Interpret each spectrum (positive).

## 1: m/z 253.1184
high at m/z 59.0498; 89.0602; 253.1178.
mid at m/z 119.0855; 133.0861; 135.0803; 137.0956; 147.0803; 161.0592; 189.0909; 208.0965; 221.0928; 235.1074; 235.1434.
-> Composition C12H17N2O4+; not identified further. Elutes at 2.2 min.
Candidates for C12H16N2O4 [M+H]+, with the chance of each: 23% CN1C(=O)NC(=O)C(C)(C2=CC(O)CCC2)C1=O | 11% 3-Hydroxyhexobarbital, CN1C(=O)N(O)C(=O)C(C)(C2=CCCCC2)C1=O | 9% CCC1(C2=CC(O)CCC2)C(=O)NC(=O)NC1=O | 5% CC1C(C)C2(C)OC1(C)C1C(=O)OC(=O)C12N=N | 52% not listed
Peak assignments: 59.0498 = C3H7O+ loss of C9H10N2O3 | 89.0602 = C4H9O2+ loss of C8H8N2O2 | 119.0855 = C9H11+ loss of C3H6N2O4 | 133.0861 = C6H13O3+ loss of C6H4N2O | 135.0803 = C9H11O+ loss of C3H6N2O3 | 137.0956 = C9H13O+ loss of C3H4N2O3 | 147.0803 = C10H11O+ loss of C2H6N2O3 | 161.0592 = C10H9O2+ loss of C2H8N2O2 | 208.0965 = C11H14NO3+ loss of CH3NO | 221.0928 = C11H13N2O3+ loss of CH4O | 235.1074 = C12H15N2O3+ loss of H2O | 253.1178 = C12H17N2O4+ precursor

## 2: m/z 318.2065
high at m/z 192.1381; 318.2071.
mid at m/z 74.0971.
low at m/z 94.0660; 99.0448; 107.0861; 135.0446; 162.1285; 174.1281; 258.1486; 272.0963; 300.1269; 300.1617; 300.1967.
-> Composition C19H28NO3+; not identified further. Elutes at 2.3 min.
Peak assignments: 74.0971 = C4H12N+ | 94.0660 = C6H8N+ | 99.0448 = C5H7O2+ | 107.0861 = C8H11+ | 135.0446 = C8H7O2+ loss of C11H21NO | 162.1285 = C11H16N+ loss of C8H12O3 | 174.1281 = C12H16N+ loss of C7H12O3 | 192.1381 = C12H18NO+ loss of C7H10O2 | 258.1486 = C16H20NO2+ loss of C3H8O | 300.1967 = C19H26NO2+ loss of H2O | 318.2071 = C19H28NO3+ precursor

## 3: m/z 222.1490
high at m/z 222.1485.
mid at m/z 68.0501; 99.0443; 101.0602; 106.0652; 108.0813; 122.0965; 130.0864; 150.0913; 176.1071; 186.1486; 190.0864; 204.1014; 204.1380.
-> Composition C13H20NO2+; not identified further. Elutes at 2.3 min.
Peak assignments: 68.0501 = C4H6N+ loss of C9H14O2 | 99.0443 = C5H7O2+ loss of C8H13N | 101.0602 = C5H9O2+ loss of C8H11N | 106.0652 = C7H8N+ loss of C6H12O2 | 108.0813 = C7H10N+ loss of C6H10O2 | 122.0965 = C8H12N+ loss of C5H8O2 | 130.0864 = C6H12NO2+ loss of C7H8 | 150.0913 = C9H12NO+ loss of C4H8O | 176.1071 = C11H14NO+ loss of C2H6O | 204.1380 = C13H18NO+ loss of H2O | 222.1485 = C13H20NO2+ precursor

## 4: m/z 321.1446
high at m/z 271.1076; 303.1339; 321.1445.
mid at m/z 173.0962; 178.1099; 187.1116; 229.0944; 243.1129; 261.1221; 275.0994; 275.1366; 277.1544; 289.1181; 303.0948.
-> Composition C16H21N2O5+; not identified further. Elutes at 2.4 min.
Peak assignments: 173.0962 = C12H13O+ loss of C4H8N2O4 | 178.1099 = C10H14N2O+• | 187.1116 = C13H15O+ loss of C3H6N2O4 | 229.0944 = C10H15NO5+• | 243.1129 = C14H15N2O2+ loss of C2H6O3 | 271.1076 = C15H15N2O3+ loss of CH6O2 | 303.1339 = C16H19N2O4+ loss of H2O | 321.1445 = C16H21N2O5+ precursor

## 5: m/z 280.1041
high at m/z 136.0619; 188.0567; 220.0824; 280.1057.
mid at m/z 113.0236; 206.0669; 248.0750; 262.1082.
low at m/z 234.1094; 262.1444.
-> Ion C11H14N5O4+, likely [M+H]+ of C11H13N5O4; structure open. Elutes at 2.4 min.
Candidates for C11H13N5O4 [M+H]+, with the chance of each: 17% COC(=O)CC(Nc1ncnc2nc[nH]c12)C(=O)OC (in silico) | 83% not listed
Peak assignments: 113.0236 = C5H5O3+ loss of C6H9N5O | 136.0619 = C5H6N5+ loss of C6H8O4 | 188.0567 = C8H6N5O+ loss of C3H8O3 | 206.0669 = C8H8N5O2+ loss of C3H6O2 | 280.1057 = C11H14N5O4+ precursor

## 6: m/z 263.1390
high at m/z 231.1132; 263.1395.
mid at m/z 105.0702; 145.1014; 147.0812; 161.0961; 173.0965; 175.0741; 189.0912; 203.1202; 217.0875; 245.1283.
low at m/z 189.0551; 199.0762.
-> Composition C14H19N2O3+; not identified further. Elutes at 2.4 min.
Peak assignments: 105.0702 = C8H9+ loss of C6H10N2O3 | 145.1014 = C11H13+ loss of C3H6N2O3 | 147.0812 = C10H11O+ loss of C4H8N2O2 | 161.0961 = C11H13O+ loss of C3H6N2O2 | 173.0965 = C12H13O+ loss of C2H6N2O2 | 189.0551 = C11H9O3+ loss of C3H10N2 | 189.0912 = C12H13O2+ loss of C2H6N2O | 199.0762 = C13H11O2+ loss of CH8N2O | 217.0875 = C13H13O3+ loss of CH6N2 | 231.1132 = C13H15N2O2+ loss of CH4O | 245.1283 = C14H17N2O2+ loss of H2O | 263.1395 = C14H19N2O3+ precursor

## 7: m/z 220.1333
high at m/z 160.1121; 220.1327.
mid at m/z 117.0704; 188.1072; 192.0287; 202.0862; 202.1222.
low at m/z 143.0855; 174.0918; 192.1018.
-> Composition C13H18NO2+; not identified further. Elutes at 2.4 min.
Candidates for C13H17NO2 [M+H]+, with the chance of each: 30% methyl (2S,5R)-5-benzylpyrrolidine-2-carboxylate, COC(=O)C1CCC(Cc2ccccc2)N1 | 3% methyl 6-phenylpiperidine-2-carboxylate, COC(=O)C1CCCC(c2ccccc2)N1 | 67% not listed
Peak assignments: 117.0704 = C9H9+ loss of C4H9NO2 | 143.0855 = C11H11+ loss of C2H7NO2 | 160.1121 = C11H14N+ loss of C2H4O2 | 174.0918 = C11H12NO+ loss of C2H6O | 188.1072 = C12H14NO+ loss of CH4O | 192.1018 = C11H14NO2+ loss of C2H4 | 202.1222 = C13H16NO+ loss of H2O | 220.1327 = C13H18NO2+ precursor

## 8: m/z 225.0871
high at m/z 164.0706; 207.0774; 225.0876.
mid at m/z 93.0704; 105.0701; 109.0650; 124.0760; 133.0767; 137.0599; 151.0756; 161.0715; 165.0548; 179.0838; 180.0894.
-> Ion C10H13N2O4+, likely [M+H]+ of C10H12N2O4; structure open. Elutes at 2.4 min.
Peak assignments: 93.0704 = C7H9+ loss of C3H4N2O4 | 105.0701 = C8H9+ loss of C2H4N2O4 | 109.0650 = C7H9O+ loss of C3H4N2O3 | 124.0760 = C7H10NO+ loss of C3H3NO3 | 133.0767 = C8H9N2+ loss of C2H4O4 | 137.0599 = C8H9O2+ loss of C2H4N2O2 | 151.0756 = C9H11O2+ loss of CH2N2O2 | 161.0715 = C9H9N2O+ loss of CH2O2 + H2O | 164.0706 = C9H10NO2+ loss of CH3NO2 | 165.0548 = C9H9O3+ loss of CH4N2O | 207.0774 = C10H11N2O3+ loss of H2O | 225.0876 = C10H13N2O4+ precursor

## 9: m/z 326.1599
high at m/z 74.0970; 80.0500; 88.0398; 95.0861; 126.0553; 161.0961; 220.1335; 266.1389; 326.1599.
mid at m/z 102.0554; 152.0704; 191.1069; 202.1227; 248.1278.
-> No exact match. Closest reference: 3-Pyrrolidineacetic acid, 2-carboxy-4-[(1Z,3E,5R)-5-carboxy-1-methyl-1,3-hexadien-1-yl]-, (2S,3S,4S)-, CC(=CC=CC(C)C(=O)O)C1CNC(C(=O)O)C1CC(=O)O ([M+H]+ 312.1442), shifted by +14.0157 (+CH2). That gives C16H23NO6 ([M+H]+). Likely change: one more CH2 (methylated form or homolog). The scaffold is a hypothesis. Elutes at 2.4 min.
Peak assignments: 80.0500 = C5H6N+ | 88.0398 = C3H6NO2+ | 95.0861 = C7H11+ | 102.0554 = C4H8NO2+ | 126.0553 = C6H8NO2+ | 152.0704 = C8H10NO2+ loss of C8H14O4 | 161.0961 = C11H13O+ loss of C5H11NO5 | 191.1069 = C12H15O2+ loss of C4H9NO4 | 202.1227 = C13H16NO+ loss of C3H8O5 | 220.1335 = C13H18NO2+ loss of C3H6O4 | 266.1389 = C14H20NO4+ loss of C2H4O2 | 326.1599 = C16H24NO6+ precursor

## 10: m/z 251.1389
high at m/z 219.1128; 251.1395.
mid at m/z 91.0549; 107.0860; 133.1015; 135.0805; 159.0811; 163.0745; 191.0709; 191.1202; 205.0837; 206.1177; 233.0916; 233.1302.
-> Ion formula probably C13H19N2O3+. Elutes at 2.4 min.
Peak assignments: 91.0549 = C7H7+ loss of C6H12N2O3 | 107.0860 = C8H11+ loss of C5H8N2O3 | 133.1015 = C10H13+ loss of C3H6N2O3 | 135.0805 = C9H11O+ loss of C4H8N2O2 | 159.0811 = C11H11O+ loss of C2H8N2O2 | 191.0709 = C11H11O3+ loss of C2H8N2 | 206.1177 = C12H16NO2+ loss of CH3NO | 219.1128 = C12H15N2O2+ loss of CH4O | 251.1395 = C13H19N2O3+ precursor

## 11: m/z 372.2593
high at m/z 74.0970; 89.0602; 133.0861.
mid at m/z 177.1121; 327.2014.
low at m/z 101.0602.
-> Composition C16H38NO8+; not identified further. Class: Organooxygen compounds. Elutes at 2.5 min.
Peak assignments: 89.0602 = C4H9O2+ | 101.0602 = C5H9O2+ | 133.0861 = C6H13O3+ | 177.1121 = C8H17O4+ loss of C8H21NO4 | 327.2014 = C14H31O8+ loss of C2H7N

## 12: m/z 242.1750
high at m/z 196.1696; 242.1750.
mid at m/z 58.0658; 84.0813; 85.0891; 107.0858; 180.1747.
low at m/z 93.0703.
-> Ion C13H24NO3+, likely [M+H]+ of C13H23NO3; structure open. Elutes at 2.5 min.
Peak assignments: 58.0658 = C3H8N+ loss of C10H16O3 | 84.0813 = C5H10N+ loss of C8H14O3 | 93.0703 = C7H9+ loss of C6H15NO3 | 107.0858 = C8H11+ loss of C5H13NO3 | 180.1747 = C12H22N+ loss of CH2O3 | 196.1696 = C12H22NO+ loss of CH2O2 | 242.1750 = C13H24NO3+ precursor

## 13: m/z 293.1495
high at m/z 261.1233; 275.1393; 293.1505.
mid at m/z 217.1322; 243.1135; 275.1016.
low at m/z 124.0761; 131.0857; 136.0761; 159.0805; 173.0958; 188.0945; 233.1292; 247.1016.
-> Composition C15H21N2O4+; not identified further. Elutes at 2.5 min.
Peak assignments: 124.0761 = C7H10NO+ loss of C8H11NO3 | 131.0857 = C10H11+ loss of C5H10N2O4 | 136.0761 = C8H10NO+ loss of C7H11NO3 | 159.0805 = C11H11O+ loss of C4H10N2O3 | 173.0958 = C12H13O+ loss of C3H8N2O3 | 233.1292 = C13H17N2O2+ loss of C2H4O2 | 243.1135 = C14H15N2O2+ loss of CH6O2 | 261.1233 = C14H17N2O3+ loss of CH4O | 275.1393 = C15H19N2O3+ loss of H2O | 293.1505 = C15H21N2O4+ precursor

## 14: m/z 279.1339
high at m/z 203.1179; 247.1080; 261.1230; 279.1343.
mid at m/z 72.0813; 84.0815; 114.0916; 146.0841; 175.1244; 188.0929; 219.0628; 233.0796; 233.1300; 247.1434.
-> Ion formula probably C14H19N2O4+. Elutes at 2.5 min.
Peak assignments: 72.0813 = C4H10N+ | 84.0815 = C5H10N+ loss of C9H9NO4 | 114.0916 = C6H12NO+ loss of C8H7NO3 | 175.1244 = C11H15N2+ loss of C3H4O4 | 188.0929 = C8H14NO4+ loss of C6H5N | 203.1179 = C12H15N2O+ loss of C2H4O3 | 233.1300 = C13H17N2O2+ loss of CH2O2 | 247.1080 = C13H15N2O3+ loss of CH4O | 279.1343 = C14H19N2O4+ precursor

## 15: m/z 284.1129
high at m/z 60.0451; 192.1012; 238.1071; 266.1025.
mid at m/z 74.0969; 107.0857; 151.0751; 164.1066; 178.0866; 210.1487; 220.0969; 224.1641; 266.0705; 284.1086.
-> Ion C13H18NO6+, likely [M+H]+ of C13H17NO6; structure open. Elutes at 2.5 min.
Peak assignments: 60.0451 = C2H6NO+ | 74.0969 = C4H12N+ | 107.0857 = C8H11+ loss of C5H7NO6 | 151.0751 = C9H11O2+ loss of C4H7NO4 | 164.1066 = C10H14NO+ loss of C3H4O5 | 178.0866 = C10H12NO2+ loss of C3H6O4 | 220.0969 = C12H14NO3+ loss of CH2O2 + H2O | 238.1071 = C12H16NO4+ loss of CH2O2 | 266.1025 = C13H16NO5+ loss of H2O

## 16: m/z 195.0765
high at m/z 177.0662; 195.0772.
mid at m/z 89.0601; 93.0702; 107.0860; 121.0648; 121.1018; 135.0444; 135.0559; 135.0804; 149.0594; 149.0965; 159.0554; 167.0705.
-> Ion C9H11N2O3+, likely [M+H]+ of C9H10N2O3; structure open. Elutes at 2.5 min.
Peak assignments: 93.0702 = C7H9+ loss of C2H2N2O3 | 107.0860 = C8H11+ loss of CN2O3 | 121.0648 = C8H9O+ loss of CH2N2O2 | 135.0444 = C8H7O2+ loss of CH4N2O | 135.0559 = C7H7N2O+ loss of C2H4O2 | 159.0554 = C9H7N2O+ loss of 2 H2O | 177.0662 = C9H9N2O2+ loss of H2O | 195.0772 = C9H11N2O3+ precursor

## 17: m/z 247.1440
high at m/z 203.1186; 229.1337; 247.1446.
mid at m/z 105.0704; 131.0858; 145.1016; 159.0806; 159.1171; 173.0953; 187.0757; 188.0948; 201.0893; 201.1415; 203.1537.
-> Composition C14H19N2O2+; not identified further. Elutes at 2.5 min.
Peak assignments: 105.0704 = C8H9+ loss of C6H10N2O2 | 131.0858 = C10H11+ loss of C4H8N2O2 | 145.1016 = C11H13+ loss of C3H6N2O2 | 159.0806 = C11H11O+ loss of C3H8N2O | 159.1171 = C12H15+ loss of C2H4N2O2 | 187.0757 = C12H11O2+ loss of C2H8N2 | 188.0948 = C11H12N2O+• | 203.1186 = C12H15N2O+ loss of C2H4O | 229.1337 = C14H17N2O+ loss of H2O | 247.1446 = C14H19N2O2+ precursor

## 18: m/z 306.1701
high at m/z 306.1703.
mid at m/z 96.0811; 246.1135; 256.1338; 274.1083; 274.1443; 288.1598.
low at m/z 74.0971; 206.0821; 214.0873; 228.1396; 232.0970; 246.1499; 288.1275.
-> Composition C17H24NO4+; not identified further. Elutes at 2.5 min.
Peak assignments: 74.0971 = C4H12N+ | 96.0811 = C6H10N+ | 206.0821 = C11H12NO3+ loss of C6H12O | 228.1396 = C15H18NO+ loss of C2H6O3 | 232.0970 = C13H14NO3+ loss of C4H10O | 246.1135 = C14H16NO3+ loss of C3H8O | 246.1499 = C15H20NO2+ loss of C2H4O2 | 256.1338 = C16H18NO2+ loss of CH6O2 | 274.1443 = C16H20NO3+ loss of CH4O | 288.1598 = C17H22NO3+ loss of H2O | 306.1703 = C17H24NO4+ precursor

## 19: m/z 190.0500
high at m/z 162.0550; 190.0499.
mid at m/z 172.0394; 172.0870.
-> Ion C10H8NO3+, likely [M+H]+ of C10H7NO3; structure open. Elutes at 2.6 min.
Candidates for C10H7NO3 [M+H]+, with the chance of each: 13% 8-hydroxy-2-quinolinecarboxylic acid, O=C(O)c1ccc2cccc(O)c2n1 | 7% Kynurenic acid, O=C(O)c1cc(=O)c2ccccc2[nH]1 | 80% not listed
Peak assignments: 162.0550 = C9H8NO2+ loss of CO | 172.0394 = C10H6NO2+ loss of H2O | 190.0499 = C10H8NO3+ precursor

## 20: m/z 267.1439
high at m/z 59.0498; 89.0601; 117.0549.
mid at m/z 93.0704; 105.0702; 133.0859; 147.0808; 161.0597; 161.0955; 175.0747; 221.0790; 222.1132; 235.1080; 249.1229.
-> Ion C11H23O7+, likely [M+H]+ of C11H22O7; structure open. Elutes at 2.6 min.
Peak assignments: 59.0498 = C3H7O+ | 89.0601 = C4H9O2+ loss of C7H14O5 | 93.0704 = C7H9+ loss of C4H14O7 | 105.0702 = C8H9+ loss of C3H14O7 | 117.0549 = C5H9O3+ loss of C6H14O4 | 133.0859 = C6H13O3+ loss of C5H10O4 | 147.0808 = C10H11O+ loss of CH12O6

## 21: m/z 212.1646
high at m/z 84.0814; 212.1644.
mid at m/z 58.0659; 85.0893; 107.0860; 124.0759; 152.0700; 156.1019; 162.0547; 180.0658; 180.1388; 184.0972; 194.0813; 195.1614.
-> Composition C12H22NO2+; not identified further. Elutes at 2.6 min.
Peak assignments: 58.0659 = C3H8N+ loss of C9H14O2 | 84.0814 = C5H10N+ loss of C7H12O2 | 107.0860 = C8H11+ loss of C4H11NO2 | 124.0759 = C7H10NO+ loss of C5H12O | 156.1019 = C8H14NO2+ loss of C4H8 | 180.1388 = C11H18NO+ loss of CH4O | 212.1644 = C12H22NO2+ precursor

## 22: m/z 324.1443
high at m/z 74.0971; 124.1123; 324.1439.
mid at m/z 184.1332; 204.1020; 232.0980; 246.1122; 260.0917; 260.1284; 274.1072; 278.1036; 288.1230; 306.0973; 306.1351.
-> Composition C16H22NO6+; not identified further. Elutes at 2.6 min.
Peak assignments: 74.0971 = C4H12N+ | 124.1123 = C8H14N+ | 184.1332 = C10H18NO2+ loss of C6H4O4 | 204.1020 = C12H14NO2+ loss of C4H8O4 | 232.0980 = C13H14NO3+ loss of C3H8O3 | 246.1122 = C14H16NO3+ loss of C2H6O3 | 260.0917 = C14H14NO4+ loss of C2H8O2 | 260.1284 = C15H18NO3+ loss of CH2O2 + H2O | 274.1072 = C15H16NO4+ loss of CH6O2 | 278.1036 = C14H16NO5+ loss of C2H6O | 288.1230 = C16H18NO4+ loss of 2 H2O | 306.1351 = C16H20NO5+ loss of H2O | 324.1439 = C16H22NO6+ precursor

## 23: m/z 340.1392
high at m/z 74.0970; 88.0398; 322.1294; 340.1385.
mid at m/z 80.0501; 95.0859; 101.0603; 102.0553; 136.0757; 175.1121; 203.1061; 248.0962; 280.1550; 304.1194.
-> Ion C16H22NO7+, likely [M+H]+ of C16H21NO7; structure open. Elutes at 2.6 min.
Peak assignments: 74.0970 = C4H12N+ | 80.0501 = C5H6N+ | 88.0398 = C3H6NO2+ | 95.0859 = C7H11+ | 101.0603 = C5H9O2+ | 102.0553 = C4H8NO2+ | 136.0757 = C8H10NO+ | 175.1121 = C12H15O+ loss of C4H7NO6 | 304.1194 = C16H18NO5+ loss of 2 H2O | 322.1294 = C16H20NO6+ loss of H2O | 340.1385 = C16H22NO7+ precursor

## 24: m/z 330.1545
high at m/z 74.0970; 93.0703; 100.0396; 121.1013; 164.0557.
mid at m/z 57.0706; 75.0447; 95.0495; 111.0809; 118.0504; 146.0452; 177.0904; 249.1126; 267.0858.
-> Ion C15H24NO7+, likely [M+H]+ of C15H23NO7; structure open. Elutes at 2.7 min.
Candidates for C15H23NO7 [M+H]+, with the chance of each: 13% CC(=CCNC(C(=O)O)C(O)CC(=O)O)CCC=C(C)C(=O)O (in silico) | 87% not listed
Peak assignments: 57.0706 = C4H9+ | 74.0970 = C4H12N+ | 75.0447 = C3H7O2+ | 93.0703 = C7H9+ | 95.0495 = C6H7O+ | 100.0396 = C4H6NO2+ | 111.0809 = C7H11O+ | 118.0504 = C4H8NO3+ | 121.1013 = C9H13+ | 146.0452 = C5H8NO4+ loss of C10H16O3 | 164.0557 = C5H10NO5+ loss of C10H14O2 | 249.1126 = C14H17O4+ loss of CH7NO3

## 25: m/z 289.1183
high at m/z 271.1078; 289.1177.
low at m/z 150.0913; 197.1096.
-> Composition C15H17N2O4+; not identified further. Elutes at 2.7 min.
Peak assignments: 150.0913 = C9H12NO+ loss of C6H5NO3 | 271.1078 = C15H15N2O3+ loss of H2O | 289.1177 = C15H17N2O4+ precursor

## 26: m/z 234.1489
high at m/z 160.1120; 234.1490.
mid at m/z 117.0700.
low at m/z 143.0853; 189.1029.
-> Composition C14H20NO2+; not identified further. Elutes at 2.7 min.
Peak assignments: 117.0700 = C9H9+ loss of C5H11NO2 | 143.0853 = C11H11+ loss of C3H9NO2 | 160.1120 = C11H14N+ loss of C3H6O2 | 234.1490 = C14H20NO2+ precursor

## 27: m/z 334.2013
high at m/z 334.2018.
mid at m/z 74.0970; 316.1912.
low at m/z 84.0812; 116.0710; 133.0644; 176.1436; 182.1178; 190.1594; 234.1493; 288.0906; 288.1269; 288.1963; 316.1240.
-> Ion C19H28NO4+, likely [M+H]+ of C19H27NO4; structure open. Elutes at 2.7 min.
Peak assignments: 74.0970 = C4H12N+ | 84.0812 = C5H10N+ | 116.0710 = C5H10NO2+ | 133.0644 = C9H9O+ | 176.1436 = C12H18N+ loss of C7H10O4 | 182.1178 = C10H16NO2+ loss of C9H12O2 | 190.1594 = C13H20N+ loss of C6H8O4 | 234.1493 = C14H20NO2+ loss of C5H8O2 | 288.1963 = C18H26NO2+ loss of CH2O2 | 316.1912 = C19H26NO3+ loss of H2O | 334.2018 = C19H28NO4+ precursor

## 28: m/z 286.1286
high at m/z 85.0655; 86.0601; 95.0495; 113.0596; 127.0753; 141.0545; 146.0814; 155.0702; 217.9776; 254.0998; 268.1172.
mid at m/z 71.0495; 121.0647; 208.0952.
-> Ion C13H20NO6+, likely [M+H]+ of C13H19NO6; structure open. Elutes at 2.8 min.
Peak assignments: 71.0495 = C4H7O+ | 85.0655 = C5H9O+ | 86.0601 = C4H8NO+ | 95.0495 = C6H7O+ loss of C7H13NO5 | 113.0596 = C6H9O2+ loss of C7H11NO4 | 121.0647 = C8H9O+ loss of C5H11NO5 | 127.0753 = C7H11O2+ loss of C6H9NO4 | 141.0545 = C7H9O3+ loss of C6H11NO3 | 146.0814 = C6H12NO3+ loss of C7H8O3 | 155.0702 = C8H11O3+ loss of C5H9NO3

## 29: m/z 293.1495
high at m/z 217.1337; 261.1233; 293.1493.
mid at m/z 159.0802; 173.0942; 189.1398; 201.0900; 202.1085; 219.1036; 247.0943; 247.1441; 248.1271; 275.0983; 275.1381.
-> Composition C15H21N2O4+; not identified further. Elutes at 2.8 min.
Peak assignments: 159.0802 = C11H11O+ loss of C4H10N2O3 | 189.1398 = C12H17N2+ loss of C3H4O4 | 202.1085 = C9H16NO4+ loss of C6H5N | 217.1337 = C13H17N2O+ loss of C2H4O3 | 247.1441 = C14H19N2O2+ loss of CH2O2 | 261.1233 = C14H17N2O3+ loss of CH4O | 293.1493 = C15H21N2O4+ precursor

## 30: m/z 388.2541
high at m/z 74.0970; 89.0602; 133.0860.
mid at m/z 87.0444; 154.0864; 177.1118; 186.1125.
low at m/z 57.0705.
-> Composition C16H38NO9+; not identified further. Class: Organooxygen compounds. Elutes at 2.9 min.
Peak assignments: 57.0705 = C4H9+ | 87.0444 = C4H7O2+ | 89.0602 = C4H9O2+ | 133.0860 = C6H13O3+ | 154.0864 = C8H12NO2+ | 177.1118 = C8H17O4+ | 186.1125 = C9H16NO3+

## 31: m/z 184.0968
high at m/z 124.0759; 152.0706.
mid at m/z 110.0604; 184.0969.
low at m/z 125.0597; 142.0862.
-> Composition C9H14NO3+; not identified further. Elutes at 2.9 min.
Peak assignments: 110.0604 = C6H8NO+ loss of C3H6O2 | 124.0759 = C7H10NO+ loss of C2H4O2 | 125.0597 = C7H9O2+ loss of C2H5NO | 142.0862 = C7H12NO2+ loss of C2H2O | 152.0706 = C8H10NO2+ loss of CH4O | 184.0969 = C9H14NO3+ precursor

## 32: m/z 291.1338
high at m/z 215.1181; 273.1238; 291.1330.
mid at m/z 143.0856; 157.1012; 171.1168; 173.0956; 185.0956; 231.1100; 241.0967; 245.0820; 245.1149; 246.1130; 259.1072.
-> Composition C15H19N2O4+; not identified further. Elutes at 2.9 min.
Peak assignments: 143.0856 = C11H11+ loss of C4H8N2O4 | 157.1012 = C12H13+ loss of C3H6N2O4 | 171.1168 = C13H15+ loss of C2H4N2O4 | 215.1181 = C13H15N2O+ loss of C2H4O3 | 245.0820 = C14H13O4+ loss of CH6N2 | 246.1130 = C14H16NO3+ loss of CH3NO | 273.1238 = C15H17N2O3+ loss of H2O | 291.1330 = C15H19N2O4+ precursor

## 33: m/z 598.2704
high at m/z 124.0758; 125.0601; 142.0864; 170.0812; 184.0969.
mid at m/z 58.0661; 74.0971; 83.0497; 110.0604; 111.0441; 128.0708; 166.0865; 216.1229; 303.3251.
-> Ion formula probably C25H44NO15+. Elutes at 2.9 min.
Peak assignments: 58.0661 = C3H8N+ | 74.0971 = C4H12N+ | 83.0497 = C5H7O+ | 110.0604 = C6H8NO+ | 111.0441 = C6H7O2+ | 124.0758 = C7H10NO+ | 125.0601 = C7H9O2+ | 128.0708 = C6H10NO2+ | 142.0864 = C7H12NO2+ | 166.0865 = C9H12NO2+ | 170.0812 = C8H12NO3+ | 184.0969 = C9H14NO3+ | 216.1229 = C10H18NO4+

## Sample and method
Source given for the study: environmental samples
Acquired on: Q Exactive HF
Preparation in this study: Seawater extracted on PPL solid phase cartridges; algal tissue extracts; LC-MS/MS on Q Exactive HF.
Water position: Mid_water
Extract: PPL solid phase extraction
Material: seawater dissolved organic matter
Setting: kelp forest site 1
Data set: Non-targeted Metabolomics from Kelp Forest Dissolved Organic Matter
